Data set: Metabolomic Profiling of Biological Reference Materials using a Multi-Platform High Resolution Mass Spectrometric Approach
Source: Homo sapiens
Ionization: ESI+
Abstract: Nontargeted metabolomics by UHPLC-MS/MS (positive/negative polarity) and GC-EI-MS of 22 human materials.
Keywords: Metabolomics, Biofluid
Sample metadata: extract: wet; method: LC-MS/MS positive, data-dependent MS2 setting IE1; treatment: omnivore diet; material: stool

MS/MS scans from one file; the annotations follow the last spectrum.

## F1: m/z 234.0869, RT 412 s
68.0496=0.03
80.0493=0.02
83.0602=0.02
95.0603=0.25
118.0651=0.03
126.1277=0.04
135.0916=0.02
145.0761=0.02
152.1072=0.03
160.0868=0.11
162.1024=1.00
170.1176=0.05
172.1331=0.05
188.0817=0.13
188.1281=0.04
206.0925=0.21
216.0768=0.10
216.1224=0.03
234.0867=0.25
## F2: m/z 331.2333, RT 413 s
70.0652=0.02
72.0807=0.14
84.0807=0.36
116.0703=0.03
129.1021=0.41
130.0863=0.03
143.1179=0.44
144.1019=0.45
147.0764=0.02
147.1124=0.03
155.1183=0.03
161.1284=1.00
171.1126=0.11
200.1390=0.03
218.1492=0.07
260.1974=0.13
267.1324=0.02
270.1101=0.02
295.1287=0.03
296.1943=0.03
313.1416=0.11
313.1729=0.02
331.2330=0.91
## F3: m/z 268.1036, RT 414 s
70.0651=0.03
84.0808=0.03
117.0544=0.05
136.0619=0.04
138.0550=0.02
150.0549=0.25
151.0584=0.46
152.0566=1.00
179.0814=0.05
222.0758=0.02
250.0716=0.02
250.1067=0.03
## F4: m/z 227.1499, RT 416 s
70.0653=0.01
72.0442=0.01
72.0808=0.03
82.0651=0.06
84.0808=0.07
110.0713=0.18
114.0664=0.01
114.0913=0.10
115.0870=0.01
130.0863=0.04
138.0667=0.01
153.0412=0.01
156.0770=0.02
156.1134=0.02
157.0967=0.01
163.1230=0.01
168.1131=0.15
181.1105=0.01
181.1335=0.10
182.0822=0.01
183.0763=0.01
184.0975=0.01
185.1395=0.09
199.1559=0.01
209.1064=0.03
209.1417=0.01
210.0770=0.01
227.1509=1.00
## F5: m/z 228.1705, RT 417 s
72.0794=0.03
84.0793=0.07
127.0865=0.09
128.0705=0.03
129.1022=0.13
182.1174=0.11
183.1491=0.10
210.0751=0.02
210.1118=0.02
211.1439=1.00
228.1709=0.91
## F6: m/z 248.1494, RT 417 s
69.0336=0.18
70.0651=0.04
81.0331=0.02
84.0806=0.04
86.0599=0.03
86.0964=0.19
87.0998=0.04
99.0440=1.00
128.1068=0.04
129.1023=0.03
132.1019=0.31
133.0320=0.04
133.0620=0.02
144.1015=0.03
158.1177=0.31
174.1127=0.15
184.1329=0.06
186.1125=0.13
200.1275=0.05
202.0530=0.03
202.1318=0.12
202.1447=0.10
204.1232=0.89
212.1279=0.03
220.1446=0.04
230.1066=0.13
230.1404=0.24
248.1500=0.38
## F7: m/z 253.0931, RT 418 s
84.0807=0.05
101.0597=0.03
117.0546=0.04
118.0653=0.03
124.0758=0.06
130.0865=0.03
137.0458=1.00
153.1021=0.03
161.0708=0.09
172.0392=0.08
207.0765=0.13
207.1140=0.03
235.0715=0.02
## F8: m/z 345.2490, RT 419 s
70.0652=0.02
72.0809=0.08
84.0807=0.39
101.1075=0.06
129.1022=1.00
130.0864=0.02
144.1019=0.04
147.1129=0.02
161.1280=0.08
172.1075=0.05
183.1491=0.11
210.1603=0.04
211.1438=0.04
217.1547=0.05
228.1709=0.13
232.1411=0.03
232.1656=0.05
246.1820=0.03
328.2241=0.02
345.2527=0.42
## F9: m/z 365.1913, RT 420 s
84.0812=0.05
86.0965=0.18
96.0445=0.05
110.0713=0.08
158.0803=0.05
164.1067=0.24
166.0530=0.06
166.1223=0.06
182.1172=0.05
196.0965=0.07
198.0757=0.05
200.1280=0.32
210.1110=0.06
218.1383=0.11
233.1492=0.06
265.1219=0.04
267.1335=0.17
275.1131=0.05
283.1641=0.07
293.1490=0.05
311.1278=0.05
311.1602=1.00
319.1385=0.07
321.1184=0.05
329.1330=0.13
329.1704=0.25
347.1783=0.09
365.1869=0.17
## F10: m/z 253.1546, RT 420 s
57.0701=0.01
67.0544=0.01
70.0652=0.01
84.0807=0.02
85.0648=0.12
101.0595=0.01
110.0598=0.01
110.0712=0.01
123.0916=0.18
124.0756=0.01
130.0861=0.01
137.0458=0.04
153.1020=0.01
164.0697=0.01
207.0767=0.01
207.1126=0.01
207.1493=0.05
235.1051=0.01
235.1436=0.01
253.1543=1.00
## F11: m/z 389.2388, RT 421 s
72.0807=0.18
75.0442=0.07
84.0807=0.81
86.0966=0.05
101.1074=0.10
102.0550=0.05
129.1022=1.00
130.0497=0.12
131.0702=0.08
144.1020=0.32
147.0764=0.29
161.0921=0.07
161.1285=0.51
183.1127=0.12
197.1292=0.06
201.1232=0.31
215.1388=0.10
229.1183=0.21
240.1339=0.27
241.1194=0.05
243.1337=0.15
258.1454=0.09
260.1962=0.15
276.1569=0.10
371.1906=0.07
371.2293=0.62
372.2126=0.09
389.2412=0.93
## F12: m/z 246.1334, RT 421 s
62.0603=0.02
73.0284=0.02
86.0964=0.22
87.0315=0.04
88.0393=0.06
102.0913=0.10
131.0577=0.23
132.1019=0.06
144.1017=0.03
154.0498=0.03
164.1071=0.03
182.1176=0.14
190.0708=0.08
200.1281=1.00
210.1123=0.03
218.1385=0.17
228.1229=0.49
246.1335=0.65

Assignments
F1 (234.0869): C11H12N3O3+; most likely C11H11N3O3 as [M+H]+. No structure assigned. Class: Carboxylic acids and derivatives. Estimated probability 0.78.
Ranked candidates for C11H11N3O3 [M+H]+: 19% O=Cc1cccn1C(Cc1cnc[nH]1)C(=O)O (in silico); 81% none of these
Annotated peaks: 95.0603 C5H7N2+; 160.0868 C9H10N3+ (C2H2O3 lost); 162.1024 C9H12N3+ (C2O3 lost); 188.0817 C10H10N3O+ (CH2O2 lost); 206.0925 C10H12N3O2+ (CO lost); 216.0768 C11H10N3O2+ (H2O lost); 234.0867 C11H12N3O3+ (precursor)
F2 (331.2333): C15H31N4O4+; most likely C15H30N4O4 as [M+H]+. No structure assigned. Estimated probability 0.95.
Annotated peaks: 72.0807 C4H10N+; 84.0807 C5H10N+; 129.1021 C6H13N2O+; 143.1179 C7H15N2O+; 144.1019 C7H14NO2+; 161.1284 C7H17N2O2+; 171.1126 C8H15N2O2+; 218.1492 C9H20N3O3+; 260.1974 C12H26N3O3+ (C3H5NO lost); 331.2330 C15H31N4O4+ (precursor)
F3 (268.1036): C10H14N5O4+; most likely C10H13N5O4 as [M+H]+. No structure assigned.
Ranked candidates for C10H13N5O4 [M+H]+: 41% 2'-Deoxyguanosine, N=c1nc(O)c2ncn(C3CC(O)C(CO)O3)c2[nH]1; 4% Nc1nc(=O)[nH]c2c1ncn2C1CC(O)C(CO)O1; 55% none of these
Annotated peaks: 117.0544 C5H9O3+; 136.0619 C5H6N5+; 150.0549 C8H8NO2+; 152.0566 C5H6N5O+; 179.0814 C9H11N2O2+ (CH3N3O2 lost)
F4 (227.1499): Ion formula C10H19N4O2+; adduct and structure open. Estimated probability 0.94.
Annotated peaks: 70.0653 C4H8N+; 72.0442 C3H6NO+; 72.0808 C4H10N+; 82.0651 C5H8N+; 84.0808 C5H10N+; 110.0713 C5H8N3+; 114.0664 C4H8N3O+; 114.0913 C6H12NO+; 115.0870 C5H11N2O+; 130.0863 C6H12NO2+ (C4H7N3 lost); 138.0667 C6H8N3O+ (C4H11NO lost); 156.0770 C6H10N3O2+ (C4H9N lost); 156.1134 C7H14N3O+ (C3H5NO lost); 157.0967 C7H13N2O2+ (C3H6N2 lost); 168.1131 C8H14N3O+ (C2H5NO lost); 185.1395 C8H17N4O+ (C2H2O lost); 199.1559 C9H19N4O+ (CO lost); 227.1509 C10H19N4O2+ (precursor)
F5 (228.1705): C11H22N3O2+; most likely C11H21N3O2 as [M+H]+. No structure assigned.
Ranked candidates for C11H21N3O2 [M+H]+: 18% 3-(4-aminobutyl)-6-propan-2-ylpiperazine-2,5-dione, CC(C)C1NC(=O)C(CCCCN)NC1=O (in silico); 82% none of these
Annotated peaks: 127.0865 C6H11N2O+; 129.1022 C6H13N2O+ (C5H9NO lost); 182.1174 C10H16NO2+ (CH6N2 lost); 183.1491 C10H19N2O+ (CH3NO lost); 211.1439 C11H19N2O2+ (NH3 lost); 228.1709 C11H22N3O2+ (precursor)
F6 (248.1494): C11H22NO5+; most likely C11H21NO5 as [M+H]+. No structure assigned.
Annotated peaks: 69.0336 C4H5O+; 70.0651 C4H8N+; 84.0806 C5H10N+; 86.0964 C5H12N+; 99.0440 C5H7O2+; 132.1019 C6H14NO2+; 158.1177 C8H16NO2+ (C3H6O3 lost); 174.1127 C8H16NO3+ (C3H6O2 lost); 184.1329 C10H18NO2+ (CH2O2 + H2O lost); 186.1125 C9H16NO3+ (C2H6O2 lost); 200.1275 C10H18NO3+ (CH4O2 lost); 202.1447 C10H20NO3+ (CH2O2 lost); 204.1232 C9H18NO4+ (C2H4O lost); 248.1500 C11H22NO5+ (precursor)
F7 (253.0931): C10H13N4O4+; most likely C10H12N4O4 as [M+H]+. No structure assigned.
Ranked candidates for C10H12N4O4 [M+H]+: 17% Deoxyinosine, O=c1[nH]cnc2c1ncn2C1CC(O)C(CO)O1; 83% none of these
Annotated peaks: 84.0807 C5H10N+; 124.0758 C7H10NO+; 137.0458 C5H5N4O+; 161.0708 C9H9N2O+ (CH4N2O3 lost)
F8 (345.2490): C16H33N4O4+; most likely C16H32N4O4 as [M+H]+. No structure assigned. Estimated probability 0.96.
Ranked candidates for C16H32N4O4 [M+H]+: 44% Lys-Val-Val, CC(C)C(NC(=O)C(NC(=O)C(N)CCCCN)C(C)C)C(=O)O; 56% none of these
Annotated peaks: 72.0809 C4H10N+; 84.0807 C5H10N+; 101.1075 C5H13N2+; 129.1022 C6H13N2O+; 161.1280 C7H17N2O2+; 172.1075 C7H14N3O2+; 183.1491 C10H19N2O+; 210.1603 C11H20N3O+; 211.1438 C11H19N2O2+; 217.1547 C10H21N2O3+; 228.1709 C11H22N3O2+; 232.1656 C10H22N3O3+; 345.2527 C16H33N4O4+ (precursor)
F9 (365.1913): C15H29N2O8+; most likely C15H28N2O8 as [M+H]+. No structure assigned. Estimated probability 0.74.
Annotated peaks: 84.0812 C5H10N+; 86.0965 C5H12N+; 96.0445 C5H6NO+; 158.0803 C7H12NO3+; 164.1067 C10H14NO+; 166.1223 C10H16NO+; 182.1172 C10H16NO2+; 196.0965 C10H14NO3+; 198.0757 C9H12NO4+; 200.1280 C10H18NO3+; 218.1383 C10H20NO4+; 233.1492 C10H21N2O4+; 267.1335 C13H19N2O4+ (C2H10O4 lost); 275.1131 C12H19O7+ (C3H10N2O lost); 283.1641 C14H23N2O4+ (CH6O4 lost); 293.1490 C15H21N2O4+ (H8O4 lost); 311.1602 C15H23N2O5+ (3 H2O lost); 319.1385 C14H23O8+ (CH6N2 lost); 329.1704 C15H25N2O6+ (2 H2O lost)
F10 (253.1546): Ion formula C13H21N2O3+; adduct and structure open. Estimated probability 0.99.
Annotated peaks: 67.0544 C5H7+; 84.0807 C5H10N+; 85.0648 C5H9O+; 123.0916 C7H11N2+; 124.0756 C7H10NO+; 130.0861 C6H12NO2+; 207.1126 C11H15N2O2+ (C2H6O lost); 207.1493 C12H19N2O+ (CH2O2 lost); 253.1543 C13H21N2O3+ (precursor)
F11 (389.2388): C17H33N4O6+; most likely C17H32N4O6 as [M+H]+. No structure assigned.
Annotated peaks: 72.0807 C4H10N+; 75.0442 C3H7O2+; 84.0807 C5H10N+; 86.0966 C5H12N+; 101.1074 C5H13N2+; 102.0550 C4H8NO2+; 129.1022 C6H13N2O+; 130.0497 C5H8NO3+; 131.0702 C6H11O3+; 144.1020 C7H14NO2+; 147.0764 C5H11N2O3+; 161.0921 C6H13N2O3+; 161.1285 C7H17N2O2+; 183.1127 C9H15N2O2+; 197.1292 C10H17N2O2+; 201.1232 C9H17N2O3+; 215.1388 C10H19N2O3+; 229.1183 C10H17N2O4+; 240.1339 C11H18N3O3+; 243.1337 C11H19N2O4+; 258.1454 C11H20N3O4+; 260.1962 C12H26N3O3+; 371.2293 C17H31N4O5+ (H2O lost); 372.2126 C17H30N3O6+ (NH3 lost); 389.2412 C17H33N4O6+ (precursor)
F12 (246.1334): Ion formula C11H20NO5+; adduct and structure open. Class: Carboxylic acids and derivatives.
Annotated peaks: 86.0964 C5H12N+; 88.0393 C3H6NO2+; 102.0913 C5H12NO+; 132.1019 C6H14NO2+; 182.1176 C10H16NO2+ (CH2O2 + H2O lost); 190.0708 C7H12NO5+ (C4H8 lost); 200.1281 C10H18NO3+ (CH2O2 lost); 218.1385 C10H20NO4+ (CO lost); 228.1229 C11H18NO4+ (H2O lost); 246.1335 C11H20NO5+ (precursor)
